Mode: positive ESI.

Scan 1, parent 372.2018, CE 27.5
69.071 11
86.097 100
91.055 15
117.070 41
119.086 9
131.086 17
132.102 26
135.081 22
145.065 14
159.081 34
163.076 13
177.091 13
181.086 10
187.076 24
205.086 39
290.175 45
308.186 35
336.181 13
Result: Best ion formula, uncertain: C18H30NO7+. Confidence 0.89.
Assigned peaks: 336.181: C18H26NO5+; 308.186: C17H26NO4+; 290.175: C17H24NO3+; 187.076: C12H11O2+; 181.086: C10H13O3+; 177.091: C11H13O2+; 163.076: C10H11O2+; 159.081: C11H11O+; 145.065: C10H9O+; 135.081: C9H11O+; 132.102: C6H14NO2+; 131.086: C10H11+; 119.086: C9H11+; 117.070: C9H9+; 91.055: C7H7+; 86.097: C5H12N+; 69.071: C5H9+

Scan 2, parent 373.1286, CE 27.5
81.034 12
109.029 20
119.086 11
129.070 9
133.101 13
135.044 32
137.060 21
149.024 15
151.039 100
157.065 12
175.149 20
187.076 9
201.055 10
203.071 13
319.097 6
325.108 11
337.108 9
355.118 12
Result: Composition C20H21O7+; not identified further. Confidence 1.00.
Assigned peaks: 355.118: C20H19O6+; 337.108: C20H17O5+; 325.108: C19H17O5+; 319.097: C20H15O4+; 203.071: C12H11O3+; 201.055: C12H9O3+; 187.076: C12H11O2+; 157.065: C11H9O+; 151.039: C8H7O3+; 149.024: C8H5O3+; 137.060: C8H9O2+; 135.044: C8H7O2+; 133.101: C10H13+; 129.070: C10H9+; 119.086: C9H11+; 109.029: C6H5O2+; 81.034: C5H5O+

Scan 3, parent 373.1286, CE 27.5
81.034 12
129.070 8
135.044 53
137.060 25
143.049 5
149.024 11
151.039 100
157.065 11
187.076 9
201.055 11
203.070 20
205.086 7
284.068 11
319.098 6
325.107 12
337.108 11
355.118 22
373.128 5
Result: Composition C20H21O7+; not identified further. Confidence 1.00.
Assigned peaks: 373.128: C20H21O7+ precursor; 355.118: C20H19O6+; 337.108: C20H17O5+; 325.107: C19H17O5+; 319.098: C20H15O4+; 284.068: C16H12O5+•; 205.086: C12H13O3+; 203.070: C12H11O3+; 201.055: C12H9O3+; 187.076: C12H11O2+; 157.065: C11H9O+; 151.039: C8H7O3+; 149.024: C8H5O3+; 143.049: C10H7O+; 137.060: C8H9O2+; 135.044: C8H7O2+; 129.070: C10H9+; 81.034: C5H5O+

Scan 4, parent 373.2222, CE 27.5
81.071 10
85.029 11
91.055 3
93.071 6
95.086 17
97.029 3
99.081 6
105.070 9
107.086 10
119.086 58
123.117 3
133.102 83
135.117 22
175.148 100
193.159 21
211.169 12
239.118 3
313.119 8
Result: Level 3: related to the [M+H]+ ion of Linarionoside B, CC1=C(CCC(C)OC2OC(CO)C(O)C(O)C2O)C(C)(C)CC(O)C1, with -H2 (-2.0157 Da). Formula C19H32O7, [M+H]+. The scaffold is a hypothesis.
Assigned peaks: 211.169: C13H23O2+; 193.159: C13H21O+; 175.148: C13H19+; 135.117: C10H15+; 133.102: C10H13+; 123.117: C9H15+; 119.086: C9H11+; 107.086: C8H11+; 105.070: C8H9+; 99.081: C6H11O+; 97.029: C5H5O2+; 95.086: C7H11+; 93.071: C7H9+; 91.055: C7H7+; 85.029: C4H5O2+; 81.071: C6H9+

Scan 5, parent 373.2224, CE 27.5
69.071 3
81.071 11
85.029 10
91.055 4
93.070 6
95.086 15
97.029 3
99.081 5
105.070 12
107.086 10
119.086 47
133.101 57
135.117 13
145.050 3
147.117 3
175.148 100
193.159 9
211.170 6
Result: Level 3: related to the [M+H]+ ion of Linarionoside B, CC1=C(CCC(C)OC2OC(CO)C(O)C(O)C2O)C(C)(C)CC(O)C1, with -H2 (-2.0157 Da). Ion C19H33O7+, neutral C19H32O7. The scaffold is a hypothesis.
Assigned peaks: 211.170: C13H23O2+; 193.159: C13H21O+; 175.148: C13H19+; 147.117: C11H15+; 145.050: C6H9O4+; 135.117: C10H15+; 133.101: C10H13+; 119.086: C9H11+; 107.086: C8H11+; 105.070: C8H9+; 99.081: C6H11O+; 97.029: C5H5O2+; 95.086: C7H11+; 93.070: C7H9+; 91.055: C7H7+; 85.029: C4H5O2+; 81.071: C6H9+

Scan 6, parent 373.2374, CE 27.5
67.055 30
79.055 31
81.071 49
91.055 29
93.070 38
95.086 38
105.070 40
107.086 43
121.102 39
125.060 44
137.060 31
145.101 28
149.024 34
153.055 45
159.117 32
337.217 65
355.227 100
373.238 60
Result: Composition C23H33O4+; not identified further. Confidence 1.00.
Assigned peaks: 373.238: C23H33O4+ precursor; 355.227: C23H31O3+; 337.217: C23H29O2+; 159.117: C12H15+; 153.055: C8H9O3+; 149.024: C8H5O3+; 145.101: C11H13+; 137.060: C8H9O2+; 125.060: C7H9O2+; 121.102: C9H13+; 107.086: C8H11+; 105.070: C8H9+; 95.086: C7H11+; 93.070: C7H9+; 91.055: C7H7+; 81.071: C6H9+; 79.055: C6H7+; 67.055: C5H7+

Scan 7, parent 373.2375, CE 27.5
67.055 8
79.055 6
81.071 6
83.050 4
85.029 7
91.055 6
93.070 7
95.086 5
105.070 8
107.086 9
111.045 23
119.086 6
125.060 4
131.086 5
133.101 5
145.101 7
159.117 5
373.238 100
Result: Likely formula C23H32O4 ([M+H]+, ion C23H33O4+). Confidence 0.94.
Assigned peaks: 373.238: C23H33O4+ precursor; 159.117: C12H15+; 145.101: C11H13+; 133.101: C10H13+; 131.086: C10H11+; 125.060: C7H9O2+; 119.086: C9H11+; 111.045: C6H7O2+; 107.086: C8H11+; 105.070: C8H9+; 95.086: C7H11+; 93.070: C7H9+; 91.055: C7H7+; 85.029: C4H5O2+; 83.050: C5H7O+; 81.071: C6H9+; 79.055: C6H7+; 67.055: C5H7+

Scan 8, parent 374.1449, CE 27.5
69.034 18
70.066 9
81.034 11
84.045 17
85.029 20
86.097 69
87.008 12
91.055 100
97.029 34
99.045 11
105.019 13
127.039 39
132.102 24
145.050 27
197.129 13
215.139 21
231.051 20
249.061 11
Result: Composition C16H24NO9+; not identified further. Likely class: Organooxygen compounds. Confidence 1.00.
Assigned peaks: 249.061: C9H13O8+; 231.051: C9H11O7+; 145.050: C6H9O4+; 127.039: C6H7O3+; 105.019: C3H5O4+; 99.045: C5H7O2+; 97.029: C5H5O2+; 91.055: C7H7+; 87.008: C3H3O3+; 85.029: C4H5O2+; 81.034: C5H5O+; 69.034: C4H5O+

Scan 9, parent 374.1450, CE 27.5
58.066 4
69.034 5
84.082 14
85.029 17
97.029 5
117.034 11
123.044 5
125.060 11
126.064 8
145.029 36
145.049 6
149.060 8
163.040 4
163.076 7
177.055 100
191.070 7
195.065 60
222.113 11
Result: Composition C16H24NO9+; not identified further. Confidence 1.00.
Assigned peaks: 222.113: C12H16NO3+; 195.065: C10H11O4+; 191.070: C11H11O3+; 177.055: C10H9O3+; 163.076: C10H11O2+; 163.040: C9H7O3+; 149.060: C9H9O2+; 145.029: C9H5O2+; 125.060: C7H9O2+; 123.044: C7H7O2+; 117.034: C8H5O+; 97.029: C5H5O2+; 85.029: C4H5O2+; 69.034: C4H5O+

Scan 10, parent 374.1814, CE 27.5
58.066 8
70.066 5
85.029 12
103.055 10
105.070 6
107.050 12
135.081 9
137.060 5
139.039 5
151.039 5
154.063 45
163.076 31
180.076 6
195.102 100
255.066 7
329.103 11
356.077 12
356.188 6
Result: Likely formula C17H24O8 ([M+NH4]+, ion C17H28NO8+). Confidence 0.95.
Assigned peaks: 195.102: C11H15O3+; 163.076: C10H11O2+; 154.063: C8H10O3+•; 151.039: C8H7O3+; 139.039: C7H7O3+; 137.060: C8H9O2+; 135.081: C9H11O+; 107.050: C7H7O+; 105.070: C8H9+; 103.055: C8H7+; 85.029: C4H5O2+

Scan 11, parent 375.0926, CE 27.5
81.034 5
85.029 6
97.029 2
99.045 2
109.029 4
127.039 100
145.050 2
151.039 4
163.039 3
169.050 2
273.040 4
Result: Composition C15H19O11+; not identified further. Confidence 1.00.
Assigned peaks: 273.040: C14H9O6+; 127.039: C6H7O3+; 109.029: C6H5O2+; 85.029: C4H5O2+; 81.034: C5H5O+

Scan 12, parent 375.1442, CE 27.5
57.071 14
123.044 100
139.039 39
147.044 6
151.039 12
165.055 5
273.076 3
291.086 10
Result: Likely formula C20H22O7 ([M+H]+, ion C20H23O7+). Confidence 1.00.
Structure candidates for C20H22O7 [M+H]+, most likely first: CCCCC(=O)OC1Cc2c(O)cc(O)cc2OC1c1ccc(O)c(O)c1: 16%; CCC(C)C(=O)OC1Cc2c(O)cc(O)cc2OC1c1ccc(O)c(O)c1 (in silico): 5%; not listed: 79%
Assigned peaks: 291.086: C15H15O6+; 165.055: C9H9O3+; 151.039: C8H7O3+; 147.044: C9H7O2+; 139.039: C7H7O3+; 123.044: C7H7O2+; 57.071: C4H9+

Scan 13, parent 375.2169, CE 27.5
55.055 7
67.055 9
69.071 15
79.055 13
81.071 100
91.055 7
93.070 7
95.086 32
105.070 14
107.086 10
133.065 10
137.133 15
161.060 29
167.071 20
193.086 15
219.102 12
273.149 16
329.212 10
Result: Likely formula C22H30O5 ([M+H]+, ion C22H31O5+). Confidence 0.94.
Structure candidates for C22H30O5 [M+H]+, most likely first: COc1cc(C=CCOC=O)cc(OC)c1OCC=C(C)CCC=C(C)C (in silico): 16%; not listed: 84%
Assigned peaks: 329.212: C21H29O3+; 273.149: C17H21O3+; 219.102: C13H15O3+; 193.086: C11H13O3+; 167.071: C9H11O3+; 161.060: C10H9O2+; 137.133: C10H17+; 133.065: C9H9O+; 107.086: C8H11+; 105.070: C8H9+; 95.086: C7H11+; 93.070: C7H9+; 91.055: C7H7+; 81.071: C6H9+; 79.055: C6H7+; 69.071: C5H9+; 67.055: C5H7+; 55.055: C4H7+

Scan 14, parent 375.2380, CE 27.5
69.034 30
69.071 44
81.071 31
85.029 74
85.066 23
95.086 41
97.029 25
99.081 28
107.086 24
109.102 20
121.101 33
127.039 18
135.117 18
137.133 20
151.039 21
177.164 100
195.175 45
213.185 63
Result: Composition C19H35O7+; not identified further. Confidence 1.00.
Assigned peaks: 213.185: C13H25O2+; 195.175: C13H23O+; 177.164: C13H21+; 151.039: C8H7O3+; 137.133: C10H17+; 135.117: C10H15+; 127.039: C6H7O3+; 121.101: C9H13+; 109.102: C8H13+; 107.086: C8H11+; 99.081: C6H11O+; 97.029: C5H5O2+; 95.086: C7H11+; 85.066: C5H9O+; 85.029: C4H5O2+; 81.071: C6H9+; 69.071: C5H9+; 69.034: C4H5O+

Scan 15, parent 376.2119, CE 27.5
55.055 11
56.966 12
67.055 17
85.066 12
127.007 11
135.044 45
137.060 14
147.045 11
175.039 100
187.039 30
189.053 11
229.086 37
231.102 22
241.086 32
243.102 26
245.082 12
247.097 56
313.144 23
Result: Likely formula C21H26O5 ([M+NH4]+, ion C21H30NO5+). Confidence 0.94.
Assigned peaks: 313.144: C19H21O4+; 247.097: C14H15O4+; 245.082: C14H13O4+; 243.102: C15H15O3+; 231.102: C14H15O3+; 229.086: C14H13O3+; 187.039: C11H7O3+; 175.039: C10H7O3+; 147.045: C9H7O2+; 137.060: C8H9O2+; 135.044: C8H7O2+; 85.066: C5H9O+; 67.055: C5H7+; 55.055: C4H7+

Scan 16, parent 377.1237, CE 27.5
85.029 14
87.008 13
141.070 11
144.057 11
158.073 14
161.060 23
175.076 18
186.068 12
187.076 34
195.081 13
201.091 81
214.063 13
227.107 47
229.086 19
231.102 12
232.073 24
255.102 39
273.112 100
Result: Likely formula C19H20O8 ([M+H]+, ion C19H21O8+). Confidence 0.76.
Assigned peaks: 273.112: C16H17O4+; 255.102: C16H15O3+; 232.073: C13H12O4+•; 231.102: C14H15O3+; 229.086: C14H13O3+; 227.107: C15H15O2+; 214.063: C13H10O3+•; 201.091: C13H13O2+; 195.081: C14H11O+; 187.076: C12H11O2+; 186.068: C12H10O2+•; 175.076: C11H11O2+; 161.060: C10H9O2+; 158.073: C11H10O+•; 144.057: C10H8O+•; 141.070: C11H9+; 87.008: C3H3O3+; 85.029: C4H5O2+

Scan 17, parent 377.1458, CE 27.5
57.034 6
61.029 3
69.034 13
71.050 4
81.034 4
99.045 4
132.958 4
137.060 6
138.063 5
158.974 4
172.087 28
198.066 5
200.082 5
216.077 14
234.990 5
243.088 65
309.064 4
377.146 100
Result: C17H20N4O6, [M+H]+: Riboflavin or an isomer (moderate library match). Cc1cc2nc3c(=O)[nH]c(=O)nc-3n(CC(O)C(O)C(O)CO)c2cc1C.
Assigned peaks: 377.146: C17H21N4O6+ precursor; 243.088: C12H11N4O2+; 216.077: C11H10N3O2+; 200.082: C11H10N3O+; 198.066: C11H8N3O+; 172.087: C10H10N3+; 99.045: C5H7O2+; 81.034: C5H5O+; 71.050: C4H7O+; 69.034: C4H5O+; 61.029: C2H5O2+; 57.034: C3H5O+

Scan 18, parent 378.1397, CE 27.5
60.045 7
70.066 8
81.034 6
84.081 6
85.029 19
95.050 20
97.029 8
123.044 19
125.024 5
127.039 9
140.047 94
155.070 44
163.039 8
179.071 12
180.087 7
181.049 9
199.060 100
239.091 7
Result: Composition C15H24NO10+; not identified further. Likely class: Tannins. Confidence 1.00.
Assigned peaks: 239.091: C12H15O5+; 199.060: C9H11O5+; 181.049: C9H9O4+; 180.087: C6H14NO5+; 179.071: C10H11O3+; 163.039: C9H7O3+; 155.070: C8H11O3+; 140.047: C7H8O3+•; 127.039: C6H7O3+; 125.024: C6H5O3+; 123.044: C7H7O2+; 97.029: C5H5O2+; 95.050: C6H7O+; 85.029: C4H5O2+; 81.034: C5H5O+

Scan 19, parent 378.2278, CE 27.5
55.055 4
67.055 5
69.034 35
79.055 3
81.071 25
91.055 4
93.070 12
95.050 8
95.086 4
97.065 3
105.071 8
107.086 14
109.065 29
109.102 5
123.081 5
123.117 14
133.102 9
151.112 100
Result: Likely formula C21H28O5 ([M+NH4]+, ion C21H32NO5+). Confidence 0.99.
Structure candidates for C21H28O5 [M+NH4]+, most likely first: C=C(C)C(=O)CCC(C)=CCOc1c(OC)cc(C=CCO)cc1OC (in silico): 13%; COc1cc(C=CCO)cc(OC)c1OCCC(C)=CC(=O)C=C(C)C (in silico): 3%; not listed: 84%
Assigned peaks: 151.112: C10H15O+; 133.102: C10H13+; 123.117: C9H15+; 123.081: C8H11O+; 109.102: C8H13+; 109.065: C7H9O+; 107.086: C8H11+; 105.071: C8H9+; 95.050: C6H7O+; 93.070: C7H9+; 91.055: C7H7+; 81.071: C6H9+; 69.034: C4H5O+; 67.055: C5H7+

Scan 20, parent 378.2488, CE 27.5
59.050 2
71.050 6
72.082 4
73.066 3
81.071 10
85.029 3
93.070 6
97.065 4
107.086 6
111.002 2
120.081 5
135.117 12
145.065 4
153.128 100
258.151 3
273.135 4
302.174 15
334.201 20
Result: Likely formula C18H32O7 ([M+NH4]+, ion C18H36NO7+). Confidence 0.88.
Assigned peaks: 153.128: C10H17O+; 135.117: C10H15+; 107.086: C8H11+; 93.070: C7H9+; 81.071: C6H9+; 71.050: C4H7O+

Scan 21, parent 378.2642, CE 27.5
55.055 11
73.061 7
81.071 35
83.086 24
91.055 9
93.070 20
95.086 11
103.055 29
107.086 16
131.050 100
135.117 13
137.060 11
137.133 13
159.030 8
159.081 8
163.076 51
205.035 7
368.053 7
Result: Likely formula C22H32O4 ([M+NH4]+, ion C22H36NO4+). Confidence 0.97.
Assigned peaks: 163.076: C10H11O2+; 159.081: C11H11O+; 137.133: C10H17+; 137.060: C8H9O2+; 135.117: C10H15+; 131.050: C9H7O+; 107.086: C8H11+; 103.055: C8H7+; 95.086: C7H11+; 93.070: C7H9+; 91.055: C7H7+; 83.086: C6H11+; 81.071: C6H9+; 55.055: C4H7+

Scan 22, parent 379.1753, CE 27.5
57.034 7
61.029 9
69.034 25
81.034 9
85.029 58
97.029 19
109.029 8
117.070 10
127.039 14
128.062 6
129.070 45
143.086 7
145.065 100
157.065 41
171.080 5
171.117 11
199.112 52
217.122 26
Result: Composition C20H27O7+; not identified further. Confidence 0.97.
Assigned peaks: 217.122: C14H17O2+; 199.112: C14H15O+; 171.117: C13H15+; 171.080: C12H11O+; 157.065: C11H9O+; 145.065: C10H9O+; 143.086: C11H11+; 129.070: C10H9+; 127.039: C6H7O3+; 117.070: C9H9+; 109.029: C6H5O2+; 97.029: C5H5O2+; 85.029: C4H5O2+; 81.034: C5H5O+; 69.034: C4H5O+; 61.029: C2H5O2+; 57.034: C3H5O+

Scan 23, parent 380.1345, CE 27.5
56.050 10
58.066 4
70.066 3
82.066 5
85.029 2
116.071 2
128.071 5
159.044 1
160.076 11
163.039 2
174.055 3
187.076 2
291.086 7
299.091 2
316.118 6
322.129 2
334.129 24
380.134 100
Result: Likely formula C18H21NO8 ([M+H]+, ion C18H22NO8+). Confidence 0.92.
Assigned peaks: 380.134: C18H22NO8+ precursor; 334.129: C17H20NO6+; 322.129: C16H20NO6+; 316.118: C17H18NO5+; 291.086: C15H15O6+; 187.076: C12H11O2+; 174.055: C10H8NO2+; 163.039: C9H7O3+; 160.076: C10H10NO+; 159.044: C10H7O2+; 128.071: C6H10NO2+; 116.071: C5H10NO2+; 85.029: C4H5O2+; 82.066: C5H8N+; 70.066: C4H8N+; 58.066: C3H8N+; 56.050: C3H6N+

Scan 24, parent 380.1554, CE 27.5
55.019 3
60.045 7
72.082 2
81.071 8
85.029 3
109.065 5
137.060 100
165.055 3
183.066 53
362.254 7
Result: Likely formula C15H22O10 ([M+NH4]+, ion C15H26NO10+). Confidence 0.98.
Structure candidates for C15H22O10 [M+NH4]+, most likely first: Antirrhinoside, CC12OC1C(O)C1(O)C=COC(OC3OC(CO)C(O)C(O)C3O)C12: 7%; catalpol, OCC1OC(OC2OC=CC3C(O)C4OC4(CO)C23)C(O)C(O)C1O: 5%; not listed: 88%
Assigned peaks: 183.066: C9H11O4+; 137.060: C8H9O2+; 109.065: C7H9O+; 81.071: C6H9+

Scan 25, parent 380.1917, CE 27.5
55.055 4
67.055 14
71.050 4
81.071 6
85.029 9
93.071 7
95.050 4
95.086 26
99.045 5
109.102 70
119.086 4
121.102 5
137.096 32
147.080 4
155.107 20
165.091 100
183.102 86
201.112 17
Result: Likely formula C16H26O9 ([M+NH4]+, ion C16H30NO9+). Confidence 0.98.
Assigned peaks: 201.112: C10H17O4+; 183.102: C10H15O3+; 165.091: C10H13O2+; 155.107: C9H15O2+; 137.096: C9H13O+; 121.102: C9H13+; 119.086: C9H11+; 109.102: C8H13+; 99.045: C5H7O2+; 95.086: C7H11+; 93.071: C7H9+; 85.029: C4H5O2+; 81.071: C6H9+; 71.050: C4H7O+; 67.055: C5H7+; 55.055: C4H7+

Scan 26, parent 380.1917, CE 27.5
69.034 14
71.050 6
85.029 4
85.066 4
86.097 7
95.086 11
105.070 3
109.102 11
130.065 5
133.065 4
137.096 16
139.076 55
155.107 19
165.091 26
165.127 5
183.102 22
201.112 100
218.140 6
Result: Composition C16H30NO9+; not identified further. Confidence 1.00.
Assigned peaks: 218.140: C10H20NO4+; 201.112: C10H17O4+; 183.102: C10H15O3+; 165.127: C11H17O+; 165.091: C10H13O2+; 155.107: C9H15O2+; 139.076: C8H11O2+; 137.096: C9H13O+; 133.065: C9H9O+; 109.102: C8H13+; 95.086: C7H11+; 85.066: C5H9O+; 85.029: C4H5O2+; 71.050: C4H7O+; 69.034: C4H5O+

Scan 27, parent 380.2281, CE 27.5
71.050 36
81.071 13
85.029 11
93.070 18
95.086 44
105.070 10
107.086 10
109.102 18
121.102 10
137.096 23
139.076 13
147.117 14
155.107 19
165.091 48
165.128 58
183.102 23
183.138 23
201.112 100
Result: Likely formula C17H30O8 ([M+NH4]+, ion C17H34NO8+). Confidence 0.96.
Assigned peaks: 201.112: C10H17O4+; 183.138: C11H19O2+; 183.102: C10H15O3+; 165.128: C11H17O+; 165.091: C10H13O2+; 155.107: C9H15O2+; 147.117: C11H15+; 139.076: C8H11O2+; 137.096: C9H13O+; 121.102: C9H13+; 109.102: C8H13+; 107.086: C8H11+; 105.070: C8H9+; 95.086: C7H11+; 93.070: C7H9+; 85.029: C4H5O2+; 81.071: C6H9+; 71.050: C4H7O+

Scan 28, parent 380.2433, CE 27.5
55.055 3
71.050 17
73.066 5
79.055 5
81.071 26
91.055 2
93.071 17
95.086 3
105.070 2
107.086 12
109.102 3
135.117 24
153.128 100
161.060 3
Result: Likely formula C21H30O5 ([M+NH4]+, ion C21H34NO5+). Confidence 0.93.
Assigned peaks: 153.128: C10H17O+; 135.117: C10H15+; 107.086: C8H11+; 93.071: C7H9+; 81.071: C6H9+; 79.055: C6H7+; 73.066: C4H9O+; 71.050: C4H7O+

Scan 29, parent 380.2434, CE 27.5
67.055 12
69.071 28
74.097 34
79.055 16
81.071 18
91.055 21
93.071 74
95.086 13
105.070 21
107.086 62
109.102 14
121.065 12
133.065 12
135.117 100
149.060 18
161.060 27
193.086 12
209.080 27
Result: Composition C21H34NO5+; not identified further. Confidence 1.00.
Assigned peaks: 209.080: C11H13O4+; 193.086: C11H13O3+; 161.060: C10H9O2+; 149.060: C9H9O2+; 135.117: C10H15+; 133.065: C9H9O+; 121.065: C8H9O+; 109.102: C8H13+; 107.086: C8H11+; 105.070: C8H9+; 95.086: C7H11+; 93.071: C7H9+; 91.055: C7H7+; 81.071: C6H9+; 79.055: C6H7+; 69.071: C5H9+; 67.055: C5H7+

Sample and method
Species named by the depositors: Zanthoxylum armatum
Instrument: Q Exactive
Dataset: Reference metabolome of Zanthoxylum armatum, several tissues, redundant spectra removed
